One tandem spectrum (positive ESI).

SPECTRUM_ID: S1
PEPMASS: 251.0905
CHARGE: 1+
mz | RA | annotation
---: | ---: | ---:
59.049 | 202 | C3H7O+
70.065 | 62 | 
95.085 | 28 | C7H11+
96.044 | 78 | 
117.091 | 48 | 
191.069 | 36 | C11H11O3+ (C2H4O2 lost)
205.086 | 38 | C12H13O3+ (CH2O2 lost)
233.080 | 387 | C13H13O4+ (H2O lost)
234.084 | 31 | 
251.091 | 999 | C13H15O5+ (precursor)
ID: Formula only (level 4): C13H14O5, [M+H]+. Retention time: 660 s.

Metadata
Instrument: Q Exactive
Run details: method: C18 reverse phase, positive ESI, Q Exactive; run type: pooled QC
Project: Chemical and Genetic Fungal Diversity
